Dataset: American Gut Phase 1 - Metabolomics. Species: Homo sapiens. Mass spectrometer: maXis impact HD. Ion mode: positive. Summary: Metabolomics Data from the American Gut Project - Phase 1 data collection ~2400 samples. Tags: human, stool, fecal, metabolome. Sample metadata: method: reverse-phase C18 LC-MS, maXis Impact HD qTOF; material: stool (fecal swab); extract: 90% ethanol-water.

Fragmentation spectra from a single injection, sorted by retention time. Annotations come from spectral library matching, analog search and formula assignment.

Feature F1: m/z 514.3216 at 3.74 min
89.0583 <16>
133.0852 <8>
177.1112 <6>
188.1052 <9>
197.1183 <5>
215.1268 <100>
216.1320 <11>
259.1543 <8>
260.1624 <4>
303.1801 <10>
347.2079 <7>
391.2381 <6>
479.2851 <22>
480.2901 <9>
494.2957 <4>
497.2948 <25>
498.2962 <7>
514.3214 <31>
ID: Ion C23H48NO11+, likely [M+NH4]+ of C23H44O11; structure open. (p = 0.93).
Fragment ions: m/z 133.0852 C6H13O3+ | m/z 177.1112 C8H17O4+ | m/z 215.1268 C11H19O4+ | m/z 259.1543 C13H23O5+ | m/z 479.2851 C23H43O10+ | m/z 497.2948 C23H45O11+ | m/z 514.3214 C23H48NO11+ precursor
Ranked candidates for C23H44O11 [M+NH4]+: O=C(O)CCCCCCCC(=O)OCCOCCOCCOCCOCCOCCOCCO (in silico): 20% | not listed: 80%

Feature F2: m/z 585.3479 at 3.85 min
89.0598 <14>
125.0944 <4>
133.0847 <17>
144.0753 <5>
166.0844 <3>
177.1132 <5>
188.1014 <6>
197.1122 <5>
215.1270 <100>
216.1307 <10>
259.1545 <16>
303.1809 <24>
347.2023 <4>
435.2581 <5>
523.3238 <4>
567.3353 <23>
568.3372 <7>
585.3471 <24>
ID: Ion C27H53O13+, likely [M+H]+ of C27H52O13; structure open. (p = 0.93).
Fragment ions: m/z 89.0598 C4H9O2+ | m/z 133.0847 C6H13O3+ | m/z 215.1270 C11H19O4+ | m/z 259.1545 C13H23O5+ | m/z 303.1809 C15H27O6+ | m/z 435.2581 C21H39O9+ | m/z 567.3353 C27H51O12+ | m/z 585.3471 C27H53O13+ precursor
Ranked candidates for C27H52O13 [M+H]+: O=C(O)CCCCCCCC(=O)OCCOCCOCCOCCOCCOCCOCCOCCOCCO (in silico): 17% | O=C(CCCCCCCC(=O)OCCOCCOCCOCCOCCO)OCCOCCOCCOCCO (in silico): 4% | not listed: 79%

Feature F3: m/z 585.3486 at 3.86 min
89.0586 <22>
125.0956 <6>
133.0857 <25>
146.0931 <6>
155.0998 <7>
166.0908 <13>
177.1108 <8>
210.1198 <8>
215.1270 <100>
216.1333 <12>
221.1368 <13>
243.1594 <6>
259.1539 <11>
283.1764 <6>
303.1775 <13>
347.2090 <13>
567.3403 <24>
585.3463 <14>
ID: Ion C27H53O13+, likely [M+H]+ of C27H52O13; structure open. (p = 0.91).
Fragment ions: m/z 89.0586 C4H9O2+ | m/z 125.0956 C8H13O+ | m/z 133.0857 C6H13O3+ | m/z 177.1108 C8H17O4+ | m/z 215.1270 C11H19O4+ | m/z 221.1368 C10H21O5+ | m/z 243.1594 C13H23O4+ | m/z 259.1539 C13H23O5+ | m/z 585.3463 C27H53O13+ precursor
Ranked candidates for C27H52O13 [M+H]+: O=C(O)CCCCCCCC(=O)OCCOCCOCCOCCOCCOCCOCCOCCOCCO (in silico): 17% | O=C(CCCCCCCC(=O)OCCOCCOCCOCCOCCO)OCCOCCOCCOCCO (in silico): 4% | not listed: 79%

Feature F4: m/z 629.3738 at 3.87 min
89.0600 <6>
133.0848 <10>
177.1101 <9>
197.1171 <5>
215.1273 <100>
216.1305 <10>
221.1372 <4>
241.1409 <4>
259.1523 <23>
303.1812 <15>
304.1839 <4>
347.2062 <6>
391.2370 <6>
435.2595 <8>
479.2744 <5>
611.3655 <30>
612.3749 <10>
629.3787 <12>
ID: Ion C29H57O14+, likely [M+H]+ of C29H56O14; structure open. (p = 0.97).
Fragment ions: m/z 89.0600 C4H9O2+ | m/z 133.0848 C6H13O3+ | m/z 197.1171 C11H17O3+ | m/z 215.1273 C11H19O4+ | m/z 221.1372 C10H21O5+ | m/z 259.1523 C13H23O5+ | m/z 303.1812 C15H27O6+ | m/z 347.2062 C17H31O7+ | m/z 435.2595 C21H39O9+ | m/z 611.3655 C29H55O13+ | m/z 629.3787 C29H57O14+ precursor
Ranked candidates for C29H56O14 [M+H]+: O=C(O)CCCCCCCC(=O)OCCOCCOCCOCCOCCOCCOCCOCCOCCOCCO (in silico): 20% | not listed: 80%

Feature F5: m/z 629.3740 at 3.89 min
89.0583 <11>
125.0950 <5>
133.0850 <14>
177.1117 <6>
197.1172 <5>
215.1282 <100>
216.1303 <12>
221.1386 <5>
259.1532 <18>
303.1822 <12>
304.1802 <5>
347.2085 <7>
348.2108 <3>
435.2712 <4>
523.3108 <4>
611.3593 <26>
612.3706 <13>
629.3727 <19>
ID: Ion C29H57O14+, likely [M+H]+ of C29H56O14; structure open. (p = 0.97).
Fragment ions: m/z 125.0950 C8H13O+ | m/z 133.0850 C6H13O3+ | m/z 177.1117 C8H17O4+ | m/z 197.1172 C11H17O3+ | m/z 215.1282 C11H19O4+ | m/z 221.1386 C10H21O5+ | m/z 259.1532 C13H23O5+ | m/z 611.3593 C29H55O13+ | m/z 629.3727 C29H57O14+ precursor
Ranked candidates for C29H56O14 [M+H]+: O=C(O)CCCCCCCC(=O)OCCOCCOCCOCCOCCOCCOCCOCCOCCOCCO (in silico): 20% | not listed: 80%

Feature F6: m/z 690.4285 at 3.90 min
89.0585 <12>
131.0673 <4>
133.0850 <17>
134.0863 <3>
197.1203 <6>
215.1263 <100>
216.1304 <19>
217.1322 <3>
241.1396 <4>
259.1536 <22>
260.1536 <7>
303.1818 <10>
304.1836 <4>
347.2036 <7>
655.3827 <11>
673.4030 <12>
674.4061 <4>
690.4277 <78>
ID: Ion C31H64NO15+, likely [M+NH4]+ of C31H60O15; structure open. (p = 0.93).
Fragment ions: m/z 133.0850 C6H13O3+ | m/z 215.1263 C11H19O4+ | m/z 259.1536 C13H23O5+ | m/z 303.1818 C18H25NO3+• | m/z 347.2036 C17H31O7+ | m/z 673.4030 C31H61O15+ | m/z 690.4277 C31H64NO15+ precursor
Ranked candidates for C31H60O15 [M+NH4]+: O=C(O)CCCCCCCC(=O)OCCOCCOCCOCCOCCOCCOCCOCCOCCOCCOCCO (in silico): 19% | not listed: 81%

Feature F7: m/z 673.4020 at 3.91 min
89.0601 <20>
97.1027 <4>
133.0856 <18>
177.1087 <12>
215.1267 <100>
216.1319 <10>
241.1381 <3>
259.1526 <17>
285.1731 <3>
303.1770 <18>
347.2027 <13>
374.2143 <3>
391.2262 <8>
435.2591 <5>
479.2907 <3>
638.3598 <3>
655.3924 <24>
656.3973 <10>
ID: Ion C31H61O15+, likely [M+H]+ of C31H60O15; structure open. (p = 0.96).
Fragment ions: m/z 89.0601 C4H9O2+ | m/z 133.0856 C6H13O3+ | m/z 215.1267 C11H19O4+ | m/z 259.1526 C13H23O5+ | m/z 435.2591 C21H39O9+ | m/z 655.3924 C31H59O14+
Ranked candidates for C31H60O15 [M+H]+: O=C(O)CCCCCCCC(=O)OCCOCCOCCOCCOCCOCCOCCOCCOCCOCCOCCO (in silico): 22% | not listed: 78%

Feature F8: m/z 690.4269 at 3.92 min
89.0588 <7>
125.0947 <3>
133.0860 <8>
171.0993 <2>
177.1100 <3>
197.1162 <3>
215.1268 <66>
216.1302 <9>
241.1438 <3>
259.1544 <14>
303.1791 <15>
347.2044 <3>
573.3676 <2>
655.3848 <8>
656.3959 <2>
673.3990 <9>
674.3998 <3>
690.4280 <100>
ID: Ion C31H64NO15+, likely [M+NH4]+ of C31H60O15; structure open. (p = 0.93).
Fragment ions: m/z 89.0588 C4H9O2+ | m/z 133.0860 C6H13O3+ | m/z 197.1162 C11H17O3+ | m/z 215.1268 C11H19O4+ | m/z 241.1438 C13H21O4+ | m/z 259.1544 C13H23O5+ | m/z 303.1791 C15H27O6+ | m/z 347.2044 C17H31O7+ | m/z 655.3848 C31H59O14+ | m/z 673.3990 C31H61O15+ | m/z 690.4280 C31H64NO15+ precursor
Ranked candidates for C31H60O15 [M+NH4]+: O=C(O)CCCCCCCC(=O)OCCOCCOCCOCCOCCOCCOCCOCCOCCOCCOCCO (in silico): 19% | not listed: 81%

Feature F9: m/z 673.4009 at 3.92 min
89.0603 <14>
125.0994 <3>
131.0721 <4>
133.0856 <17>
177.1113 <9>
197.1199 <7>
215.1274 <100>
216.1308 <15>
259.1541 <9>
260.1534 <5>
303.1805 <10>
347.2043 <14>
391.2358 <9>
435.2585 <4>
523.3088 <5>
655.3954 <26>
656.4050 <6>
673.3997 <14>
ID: Ion C31H61O15+, likely [M+H]+ of C31H60O15; structure open. (p = 0.95).
Fragment ions: m/z 89.0603 C4H9O2+ | m/z 133.0856 C6H13O3+ | m/z 177.1113 C8H17O4+ | m/z 215.1274 C11H19O4+ | m/z 259.1541 C13H23O5+ | m/z 303.1805 C15H27O6+ | m/z 347.2043 C17H31O7+ | m/z 523.3088 C25H47O11+ | m/z 673.3997 C31H61O15+ precursor
Ranked candidates for C31H60O15 [M+H]+: O=C(O)CCCCCCCC(=O)OCCOCCOCCOCCOCCOCCOCCOCCOCCOCCOCCO (in silico): 22% | not listed: 78%

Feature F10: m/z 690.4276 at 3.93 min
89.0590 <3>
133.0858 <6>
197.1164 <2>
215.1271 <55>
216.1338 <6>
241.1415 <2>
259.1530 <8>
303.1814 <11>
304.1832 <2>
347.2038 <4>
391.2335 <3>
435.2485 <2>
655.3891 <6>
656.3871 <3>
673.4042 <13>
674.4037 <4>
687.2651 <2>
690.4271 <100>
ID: Ion C31H64NO15+, likely [M+NH4]+ of C31H60O15; structure open. (p = 0.93).
Fragment ions: m/z 89.0590 C4H9O2+ | m/z 133.0858 C6H13O3+ | m/z 215.1271 C11H19O4+ | m/z 259.1530 C13H23O5+ | m/z 303.1814 C15H27O6+ | m/z 347.2038 C17H31O7+ | m/z 655.3891 C31H59O14+ | m/z 656.3871 C30H58NO14+ | m/z 690.4271 C31H64NO15+ precursor
Ranked candidates for C31H60O15 [M+NH4]+: O=C(O)CCCCCCCC(=O)OCCOCCOCCOCCOCCOCCOCCOCCOCCOCCOCCO (in silico): 19% | not listed: 81%

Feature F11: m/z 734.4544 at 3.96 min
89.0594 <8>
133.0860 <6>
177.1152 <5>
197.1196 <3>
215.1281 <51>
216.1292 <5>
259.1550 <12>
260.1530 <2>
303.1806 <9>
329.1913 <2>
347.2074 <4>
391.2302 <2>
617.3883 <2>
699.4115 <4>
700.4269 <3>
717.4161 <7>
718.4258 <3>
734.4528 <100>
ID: Ion C33H68NO16+, likely [M+NH4]+ of C33H64O16; structure open. (p = 0.92).
Fragment ions: m/z 89.0594 C4H9O2+ | m/z 133.0860 C6H13O3+ | m/z 215.1281 C11H19O4+ | m/z 259.1550 C13H23O5+ | m/z 303.1806 C15H27O6+ | m/z 347.2074 C17H31O7+ | m/z 699.4115 C33H63O15+ | m/z 734.4528 C33H68NO16+ precursor
Ranked candidates for C33H64O16 [M+NH4]+: O=C(O)CCCCCCCC(=O)OCCOCCOCCOCCOCCOCCOCCOCCOCCOCCOCCOCCO (in silico): 19% | not listed: 81%

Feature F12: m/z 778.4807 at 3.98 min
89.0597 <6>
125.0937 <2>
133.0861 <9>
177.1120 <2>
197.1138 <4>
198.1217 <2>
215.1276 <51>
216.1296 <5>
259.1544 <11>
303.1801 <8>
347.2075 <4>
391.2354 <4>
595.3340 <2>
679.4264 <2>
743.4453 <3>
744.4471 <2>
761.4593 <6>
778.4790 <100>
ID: Ion C35H72NO17+, likely [M+NH4]+ of C35H68O17; structure open. (p = 0.93).
Fragment ions: m/z 89.0597 C4H9O2+ | m/z 133.0861 C6H13O3+ | m/z 215.1276 C11H19O4+ | m/z 259.1544 C13H23O5+ | m/z 303.1801 C15H27O6+ | m/z 347.2075 C17H31O7+ | m/z 743.4453 C35H67O16+ | m/z 778.4790 C35H72NO17+ precursor
Ranked candidates for C35H68O17 [M+NH4]+: O=C(O)CCCCCCCC(=O)OCCOCCOCCOCCOCCOCCOCCOCCOCCOCCOCCOCCOCCO (in silico): 22% | not listed: 78%

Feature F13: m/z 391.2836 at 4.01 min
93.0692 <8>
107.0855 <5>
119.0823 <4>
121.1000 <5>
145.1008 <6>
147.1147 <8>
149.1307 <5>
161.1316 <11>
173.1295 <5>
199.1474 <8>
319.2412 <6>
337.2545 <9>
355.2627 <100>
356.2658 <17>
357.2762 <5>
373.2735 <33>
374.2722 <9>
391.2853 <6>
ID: Composition C24H39O4+; not identified further. (p = 1.00).
Fragment ions: m/z 93.0692 C7H9+ | m/z 107.0855 C8H11+ | m/z 121.1000 C9H13+ | m/z 145.1008 C11H13+ | m/z 161.1316 C12H17+ | m/z 199.1474 C15H19+ | m/z 319.2412 C24H31+ | m/z 355.2627 C24H35O2+ | m/z 373.2735 C24H37O3+ | m/z 391.2853 C24H39O4+ precursor

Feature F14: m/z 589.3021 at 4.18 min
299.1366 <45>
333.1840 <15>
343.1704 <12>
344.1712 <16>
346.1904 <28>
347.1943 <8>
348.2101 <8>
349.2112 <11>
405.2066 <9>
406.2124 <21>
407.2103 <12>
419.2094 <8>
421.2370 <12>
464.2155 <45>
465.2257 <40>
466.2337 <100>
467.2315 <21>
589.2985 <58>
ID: Ion C33H41N4O6+, likely [M+H]+ of C33H40N4O6; structure open. Class: Tetrapyrroles and derivatives. (p = 0.92).
Fragment ions: m/z 333.1840 C23H25O2+ | m/z 343.1704 C24H23O2+ | m/z 344.1712 C19H24N2O4+• | m/z 346.1904 C22H24N3O+ | m/z 348.2101 C15H30N3O6+ | m/z 349.2112 C19H29N2O4+ | m/z 405.2066 C26H29O4+ | m/z 406.2124 C24H28N3O3+ | m/z 407.2103 C28H27N2O+ | m/z 464.2155 C26H30N3O5+ | m/z 465.2257 C28H33O6+ | m/z 466.2337 C26H32N3O5+ | m/z 467.2315 C30H31N2O3+ | m/z 589.2985 C33H41N4O6+ precursor
Ranked candidates for C33H40N4O6 [M+H]+: CC=C1C(=CC2=NC(=Cc3[nH]c(CC4NC(=O)C(CC)=C4C)c(C)c3CCC(=O)O)C(CCC(=O)O)=C2C)NC(=O)C1C (in silico): 12% | not listed: 88%

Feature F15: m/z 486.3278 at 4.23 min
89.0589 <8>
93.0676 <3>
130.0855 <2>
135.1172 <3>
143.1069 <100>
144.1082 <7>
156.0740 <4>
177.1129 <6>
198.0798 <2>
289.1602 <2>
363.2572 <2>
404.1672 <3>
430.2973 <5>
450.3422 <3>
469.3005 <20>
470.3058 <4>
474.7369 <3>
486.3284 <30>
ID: Ion C22H48NO10+, likely [M+NH4]+ of C22H44O10; structure open. (p = 0.94).
Fragment ions: m/z 89.0589 C4H9O2+ | m/z 143.1069 C8H15O2+ | m/z 177.1129 C8H17O4+ | m/z 469.3005 C22H45O10+ | m/z 486.3284 C22H48NO10+ precursor
Ranked candidates for C22H44O10 [M+NH4]+: CCCCCC(=O)OCCOCCOCCOCCOCCOCCOCCOCCO: 45% | not listed: 55%

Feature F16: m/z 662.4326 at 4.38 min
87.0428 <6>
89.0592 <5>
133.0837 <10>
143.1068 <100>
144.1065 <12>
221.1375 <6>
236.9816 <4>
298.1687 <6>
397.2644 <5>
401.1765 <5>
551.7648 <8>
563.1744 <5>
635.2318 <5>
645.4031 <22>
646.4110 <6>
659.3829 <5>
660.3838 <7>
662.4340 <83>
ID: Composition C30H64NO14+; not identified further. (p = 0.92).
Fragment ions: m/z 89.0592 C4H9O2+ | m/z 143.1068 C8H15O2+ | m/z 221.1375 C10H21O5+ | m/z 645.4031 C30H61O14+ | m/z 662.4340 C30H64NO14+ precursor

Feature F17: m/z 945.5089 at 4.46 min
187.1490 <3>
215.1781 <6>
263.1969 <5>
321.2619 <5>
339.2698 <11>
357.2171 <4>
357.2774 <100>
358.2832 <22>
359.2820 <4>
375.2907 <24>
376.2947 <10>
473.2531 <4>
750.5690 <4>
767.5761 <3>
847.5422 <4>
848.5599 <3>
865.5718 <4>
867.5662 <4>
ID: Composition C48H81O14S2+; not identified further. (p = 0.99).
Fragment ions: m/z 215.1781 C16H23+ | m/z 339.2698 C21H39OS+ | m/z 357.2774 C24H37O2+
Ranked candidates for C24H40O7S [2M+H]+: Ursodeoxycholic acid 3-sulfate, CC(CCC(=O)O)C1CCC2C3C(O)CC4CC(OS(=O)(=O)O)CCC4(C)C3CCC12C: 13% | CC(CCC(=O)O)C1CCC2C3CCC4CC(OS(=O)(=O)O)CCC4(C)C3CC(O)C12C: 12% | deoxycholic acid 12-sulfate, CC(CCC(=O)O)C1CCC2C3CCC4CC(O)CCC4(C)C3CC(OS(=O)(=O)O)C12C: 6% | Chenodeoxycholic acid sulfate, CC(CCC(=O)O)C1CCC2C3C(OS(=O)(=O)O)CC4CC(O)CCC4(C)C3CCC12C: 4% | not listed: 65%

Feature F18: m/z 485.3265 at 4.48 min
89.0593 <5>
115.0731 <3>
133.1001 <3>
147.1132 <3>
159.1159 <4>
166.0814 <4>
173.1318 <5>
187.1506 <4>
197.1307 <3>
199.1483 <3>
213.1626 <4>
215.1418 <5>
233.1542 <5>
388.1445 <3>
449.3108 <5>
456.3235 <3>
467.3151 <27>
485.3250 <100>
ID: Composition C30H45O5+; not identified further. (p = 0.98).
Fragment ions: m/z 133.1001 C10H13+ | m/z 159.1159 C12H15+ | m/z 173.1318 C13H17+ | m/z 199.1483 C15H19+ | m/z 213.1626 C16H21+ | m/z 215.1418 C15H19O+ | m/z 233.1542 C15H21O2+ | m/z 456.3235 C29H44O4+• | m/z 467.3151 C30H43O4+ | m/z 485.3250 C30H45O5+ precursor

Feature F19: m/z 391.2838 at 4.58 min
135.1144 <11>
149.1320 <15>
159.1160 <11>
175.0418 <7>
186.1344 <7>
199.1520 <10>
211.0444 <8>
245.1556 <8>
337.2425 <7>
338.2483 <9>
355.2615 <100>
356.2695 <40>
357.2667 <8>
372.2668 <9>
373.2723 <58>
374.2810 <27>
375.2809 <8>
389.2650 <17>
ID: Composition C24H39O4+; not identified further. Class: Steroids and steroid derivatives. May be an in-source fragment. (p = 1.00).
Fragment ions: m/z 149.1320 C11H17+ | m/z 159.1160 C12H15+ | m/z 355.2615 C24H35O2+ | m/z 356.2695 C24H36O2+• | m/z 373.2723 C24H37O3+ | m/z 374.2810 C24H38O3+•

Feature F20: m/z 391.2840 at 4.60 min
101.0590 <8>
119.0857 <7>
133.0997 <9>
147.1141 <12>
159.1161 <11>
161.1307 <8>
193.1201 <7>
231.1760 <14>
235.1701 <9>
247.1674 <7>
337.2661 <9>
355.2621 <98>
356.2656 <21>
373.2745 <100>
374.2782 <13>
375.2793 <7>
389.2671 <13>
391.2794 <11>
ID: Composition C24H39O4+; not identified further. May be an in-source fragment. (p = 1.00).
Fragment ions: m/z 101.0590 C5H9O2+ | m/z 119.0857 C9H11+ | m/z 159.1161 C12H15+ | m/z 235.1701 C15H23O2+ | m/z 247.1674 C16H23O2+ | m/z 355.2621 C24H35O2+ | m/z 373.2745 C24H37O3+ | m/z 391.2794 C24H39O4+ precursor

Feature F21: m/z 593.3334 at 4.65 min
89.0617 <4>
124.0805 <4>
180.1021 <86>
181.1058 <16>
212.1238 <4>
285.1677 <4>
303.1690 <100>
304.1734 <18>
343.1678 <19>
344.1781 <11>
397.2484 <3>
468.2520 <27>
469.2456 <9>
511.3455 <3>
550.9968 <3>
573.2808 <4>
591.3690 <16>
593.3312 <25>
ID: Ion C33H45N4O6+, likely [M+H]+ of C33H44N4O6; structure open. (p = 0.95).
Fragment ions: m/z 180.1021 C10H14NO2+ | m/z 303.1690 C17H23N2O3+ | m/z 343.1678 C24H23O2+ | m/z 344.1781 C24H24O2+• | m/z 468.2520 C31H34NO3+ | m/z 593.3312 C33H45N4O6+ precursor
Ranked candidates for C33H44N4O6 [M+H]+: Urobilinogen, CCC1=C(C)C(Cc2[nH]c(Cc3[nH]c(CC4NC(=O)C(C)=C4CC)c(C)c3CCC(=O)O)c(CCC(=O)O)c2C)NC1=O: 47% | CCC1=C(C)C(Cc2[nH]c(Cc3[nH]c(CC4NC(=O)C(CC)=C4C)c(C)c3CCC(=O)O)c(CCC(=O)O)c2C)NC1=O: 14% | not listed: 39%

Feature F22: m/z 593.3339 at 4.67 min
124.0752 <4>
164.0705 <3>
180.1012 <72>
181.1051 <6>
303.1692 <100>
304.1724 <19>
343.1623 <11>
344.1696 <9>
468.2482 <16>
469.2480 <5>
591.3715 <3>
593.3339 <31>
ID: Ion C33H45N4O6+, likely [M+H]+ of C33H44N4O6; structure open. (p = 0.99).
Fragment ions: m/z 180.1012 C10H14NO2+ | m/z 303.1692 C17H23N2O3+ | m/z 343.1623 C14H23N4O6+ | m/z 468.2482 C26H34N3O5+ | m/z 469.2480 C30H33N2O3+ | m/z 593.3339 C33H45N4O6+ precursor
Ranked candidates for C33H44N4O6 [M+H]+: Urobilinogen, CCC1=C(C)C(Cc2[nH]c(Cc3[nH]c(CC4NC(=O)C(C)=C4CC)c(C)c3CCC(=O)O)c(CCC(=O)O)c2C)NC1=O: 47% | CCC1=C(C)C(Cc2[nH]c(Cc3[nH]c(CC4NC(=O)C(CC)=C4C)c(C)c3CCC(=O)O)c(CCC(=O)O)c2C)NC1=O: 14% | not listed: 39%

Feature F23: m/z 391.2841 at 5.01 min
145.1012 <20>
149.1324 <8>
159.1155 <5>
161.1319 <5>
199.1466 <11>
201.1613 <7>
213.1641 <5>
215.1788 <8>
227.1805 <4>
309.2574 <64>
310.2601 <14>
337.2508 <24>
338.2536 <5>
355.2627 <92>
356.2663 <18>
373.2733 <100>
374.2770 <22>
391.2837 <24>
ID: C24H38O4, seen as [M+H]+. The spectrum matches 12-Ketolithocholic acid, C1CC2C3CCC4CC(O)CCC4(C)C3CC(=O)C2(C)C1C(C)CCC(=O)O (MSI level 2).
Fragment ions: m/z 145.1012 C11H13+ | m/z 149.1324 C11H17+ | m/z 161.1319 C12H17+ | m/z 199.1466 C15H19+ | m/z 213.1641 C16H21+ | m/z 215.1788 C16H23+ | m/z 309.2574 C23H33+ | m/z 337.2508 C24H33O+ | m/z 355.2627 C24H35O2+ | m/z 373.2733 C24H37O3+ | m/z 391.2837 C24H39O4+ precursor

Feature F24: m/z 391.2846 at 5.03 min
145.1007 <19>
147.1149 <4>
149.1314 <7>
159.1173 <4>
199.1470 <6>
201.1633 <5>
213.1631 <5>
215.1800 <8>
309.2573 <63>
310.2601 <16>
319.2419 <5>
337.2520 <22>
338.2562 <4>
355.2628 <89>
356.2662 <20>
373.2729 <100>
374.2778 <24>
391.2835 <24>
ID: 12-Ketolithocholic acid, C24H38O4, [M+H]+, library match (level 2). SMILES CC(CCC(=O)O)C1CCC2C3CCC4CC(O)CCC4(C)C3CC(=O)C12C Stereochemistry is not determined.
Fragment ions: m/z 145.1007 C11H13+ | m/z 149.1314 C11H17+ | m/z 199.1470 C15H19+ | m/z 201.1633 C15H21+ | m/z 213.1631 C16H21+ | m/z 215.1800 C16H23+ | m/z 309.2573 C23H33+ | m/z 319.2419 C24H31+ | m/z 337.2520 C24H33O+ | m/z 355.2628 C24H35O2+ | m/z 373.2729 C24H37O3+ | m/z 391.2835 C24H39O4+ precursor

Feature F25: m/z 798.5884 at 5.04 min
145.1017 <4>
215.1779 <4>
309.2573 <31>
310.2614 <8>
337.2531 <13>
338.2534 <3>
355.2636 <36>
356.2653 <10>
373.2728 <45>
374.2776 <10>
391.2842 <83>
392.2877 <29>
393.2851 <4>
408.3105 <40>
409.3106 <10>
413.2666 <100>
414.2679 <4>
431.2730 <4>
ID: Composition C48H80NO8+; not identified further. This ion alone may not settle the call. (p = 0.94).
Fragment ions: m/z 309.2573 C23H33+ | m/z 337.2531 C24H33O+ | m/z 355.2636 C24H35O2+ | m/z 373.2728 C24H37O3+ | m/z 391.2842 C24H39O4+ | m/z 408.3105 C24H42NO4+ | m/z 409.3106 C28H41O2+ | m/z 413.2666 C26H37O4+

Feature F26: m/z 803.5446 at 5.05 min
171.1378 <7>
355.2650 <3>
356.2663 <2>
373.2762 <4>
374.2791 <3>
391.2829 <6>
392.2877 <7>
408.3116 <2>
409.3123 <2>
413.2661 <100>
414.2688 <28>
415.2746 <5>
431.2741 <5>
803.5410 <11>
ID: Composition C48H76NaO8+; not identified further. (p = 1.00).
Fragment ions: m/z 171.1378 C10H19O2+ | m/z 803.5410 C48H76NaO8+ precursor

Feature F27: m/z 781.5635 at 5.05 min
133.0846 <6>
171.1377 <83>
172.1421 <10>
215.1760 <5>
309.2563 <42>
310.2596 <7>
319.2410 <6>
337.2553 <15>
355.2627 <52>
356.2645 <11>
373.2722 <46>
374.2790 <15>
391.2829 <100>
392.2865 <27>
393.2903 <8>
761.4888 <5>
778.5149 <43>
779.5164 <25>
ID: Composition C48H77O8+; not identified further. Class: Steroids and steroid derivatives. (p = 1.00).
Fragment ions: m/z 171.1377 C10H19O2+ | m/z 309.2563 C23H33+ | m/z 319.2410 C24H31+ | m/z 355.2627 C24H35O2+ | m/z 373.2722 C24H37O3+ | m/z 374.2790 C24H38O3+• | m/z 391.2829 C24H39O4+

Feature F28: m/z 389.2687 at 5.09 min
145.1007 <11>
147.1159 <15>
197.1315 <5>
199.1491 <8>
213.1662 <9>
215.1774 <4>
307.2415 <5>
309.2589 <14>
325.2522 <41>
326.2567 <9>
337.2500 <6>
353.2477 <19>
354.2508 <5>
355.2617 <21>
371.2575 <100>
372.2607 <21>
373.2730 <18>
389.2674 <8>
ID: Composition C24H37O4+; not identified further. (p = 1.00).
Fragment ions: m/z 145.1007 C11H13+ | m/z 147.1159 C11H15+ | m/z 197.1315 C15H17+ | m/z 307.2415 C23H31+ | m/z 309.2589 C23H33+ | m/z 325.2522 C23H33O+ | m/z 353.2477 C24H33O2+ | m/z 371.2575 C24H35O3+ | m/z 389.2674 C24H37O4+ precursor

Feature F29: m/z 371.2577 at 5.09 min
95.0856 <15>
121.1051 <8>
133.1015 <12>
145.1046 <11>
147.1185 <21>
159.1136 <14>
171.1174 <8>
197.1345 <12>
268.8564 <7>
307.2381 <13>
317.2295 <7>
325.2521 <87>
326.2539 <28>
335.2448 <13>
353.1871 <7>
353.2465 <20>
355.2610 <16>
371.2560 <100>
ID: Composition C24H35O3+; not identified further. May be an in-source fragment. (p = 0.99).
Fragment ions: m/z 95.0856 C7H11+ | m/z 133.1015 C10H13+ | m/z 171.1174 C13H15+ | m/z 325.2521 C23H33O+ | m/z 353.2465 C24H33O2+ | m/z 371.2560 C24H35O3+ precursor
